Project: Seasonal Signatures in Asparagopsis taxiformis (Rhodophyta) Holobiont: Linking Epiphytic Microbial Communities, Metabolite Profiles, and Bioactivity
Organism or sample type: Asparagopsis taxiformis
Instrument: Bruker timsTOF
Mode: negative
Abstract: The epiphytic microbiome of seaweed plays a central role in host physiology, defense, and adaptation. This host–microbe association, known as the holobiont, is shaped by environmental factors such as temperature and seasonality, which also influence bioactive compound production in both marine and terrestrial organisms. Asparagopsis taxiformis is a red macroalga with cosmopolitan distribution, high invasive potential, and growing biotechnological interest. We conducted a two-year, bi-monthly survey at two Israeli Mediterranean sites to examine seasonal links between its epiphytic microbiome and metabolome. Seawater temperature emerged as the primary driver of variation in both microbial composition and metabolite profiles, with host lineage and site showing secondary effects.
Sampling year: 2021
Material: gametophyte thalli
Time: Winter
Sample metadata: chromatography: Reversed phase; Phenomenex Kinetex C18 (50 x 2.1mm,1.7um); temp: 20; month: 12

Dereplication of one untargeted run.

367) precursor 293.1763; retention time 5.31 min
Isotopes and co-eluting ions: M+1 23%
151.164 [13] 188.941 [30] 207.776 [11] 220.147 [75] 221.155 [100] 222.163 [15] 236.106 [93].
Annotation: The ion is C17H25O4-. (p = 1.00).
Peaks: 220.147 C14H20O2-•; 221.155 C14H21O2-; 222.163 C14H22O2-•; 236.106 C13H16O4-•

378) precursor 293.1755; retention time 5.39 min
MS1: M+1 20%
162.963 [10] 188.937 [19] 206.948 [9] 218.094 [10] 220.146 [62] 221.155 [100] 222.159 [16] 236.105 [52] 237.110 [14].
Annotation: Likely formula C17H26O4 ([M-H]-, ion C17H25O4-). (p = 0.95).
Possible structures for C17H26O4 [M-H]- (probability): CC(C)(C)C1=CC(O)(CCC(=O)O)C=C(C(C)(C)C)C1=O 0.43; 2-(3,5-ditert-butyl-4-hydroxyphenoxy)propanoic acid, CC(Oc1cc(C(C)(C)C)c(O)c(C(C)(C)C)c1)C(=O)O 0.10; not listed 0.47
Peaks: 220.146 C14H20O2-•; 221.155 C14H21O2-; 236.105 C13H16O4-•

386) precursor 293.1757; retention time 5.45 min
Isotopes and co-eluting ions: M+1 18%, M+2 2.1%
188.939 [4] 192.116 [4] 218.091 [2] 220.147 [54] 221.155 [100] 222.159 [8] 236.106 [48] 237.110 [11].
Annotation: The ion is C17H25O4-. (p = 1.00).
Peaks: 220.147 C14H20O2-•; 221.155 C14H21O2-; 236.106 C13H16O4-•

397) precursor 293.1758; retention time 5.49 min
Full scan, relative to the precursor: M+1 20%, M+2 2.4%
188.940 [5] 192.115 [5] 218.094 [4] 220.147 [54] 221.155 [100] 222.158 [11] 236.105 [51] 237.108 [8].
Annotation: The ion is C17H25O4-. (p = 1.00).
Peaks: 220.147 C14H20O2-•; 221.155 C14H21O2-; 236.105 C13H16O4-•

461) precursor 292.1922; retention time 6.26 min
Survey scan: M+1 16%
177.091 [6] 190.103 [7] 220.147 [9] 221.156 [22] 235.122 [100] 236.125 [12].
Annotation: Likely formula C17H27NO3 ([M-H]-, ion C17H26NO3-). (p = 0.98).
Peaks: 177.091 C11H13O2-; 221.156 C14H21O2-; 235.122 C13H17NO3-•

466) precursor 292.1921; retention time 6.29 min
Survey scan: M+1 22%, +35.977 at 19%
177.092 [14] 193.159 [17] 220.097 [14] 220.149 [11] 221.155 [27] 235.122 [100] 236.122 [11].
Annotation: Likely formula C17H27NO3 ([M-H]-, ion C17H26NO3-). (p = 0.96).
Peaks: 177.092 C11H13O2-; 220.097 C12H14NO3-; 221.155 C14H21O2-; 235.122 C13H17NO3-•

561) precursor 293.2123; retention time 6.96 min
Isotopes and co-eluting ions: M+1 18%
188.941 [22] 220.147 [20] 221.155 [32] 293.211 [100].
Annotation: The ion is C18H29O3-. (p = 0.98).
Peaks: 220.147 C14H20O2-•; 221.155 C14H21O2-; 293.211 precursor

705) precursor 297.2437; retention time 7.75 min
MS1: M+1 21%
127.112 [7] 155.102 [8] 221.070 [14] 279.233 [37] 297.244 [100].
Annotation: Likely formula C18H34O3 ([M-H]-, ion C18H33O3-). (p = 0.96).
Possible structures for C18H34O3 [M-H]- (probability): 12-Oxooctadecanoic acid, CCCCCCC(=O)CCCCCCCCCCC(=O)O 0.30; 10-Oxooctadecanoic acid, CCCCCCCCC(=O)CCCCCCCCC(=O)O 0.09; FA 18:1+1O, CCCCCCCCC1OC1CCCCCCCC(=O)O 0.06; 4-Oxooctadecanoic acid, CCCCCCCCCCCCCCC(=O)CCC(=O)O 0.04; not listed 0.51
Peaks: 127.112 C8H15O-; 279.233 C18H31O2-; 297.244 precursor

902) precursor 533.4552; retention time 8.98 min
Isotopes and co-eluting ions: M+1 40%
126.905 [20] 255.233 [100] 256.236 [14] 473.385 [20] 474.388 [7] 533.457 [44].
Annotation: The ion is C32H62NaO4-. This ion alone may not settle the call. (p = 0.97).
Peaks: 255.233 C16H31O2-; 533.457 precursor

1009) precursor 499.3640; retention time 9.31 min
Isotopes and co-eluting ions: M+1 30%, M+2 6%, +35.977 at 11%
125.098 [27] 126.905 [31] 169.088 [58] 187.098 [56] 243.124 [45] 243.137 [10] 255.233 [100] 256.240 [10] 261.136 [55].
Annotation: The ion is C28H51O7-. (p = 1.00).
Peaks: 125.098 C8H13O-; 169.088 C9H13O3-; 187.098 C9H15O4-; 243.124 C12H19O5-; 255.233 C16H31O2-

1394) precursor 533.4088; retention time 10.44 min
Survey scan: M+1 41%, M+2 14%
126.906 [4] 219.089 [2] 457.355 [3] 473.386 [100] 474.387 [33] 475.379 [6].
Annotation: Not annotated.

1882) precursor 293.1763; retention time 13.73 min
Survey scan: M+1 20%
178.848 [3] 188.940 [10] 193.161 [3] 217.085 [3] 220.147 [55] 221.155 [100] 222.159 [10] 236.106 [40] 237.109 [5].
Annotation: The ion is C17H25O4-. (p = 1.00).
Peaks: 220.147 C14H20O2-•; 221.155 C14H21O2-; 236.106 C13H16O4-•
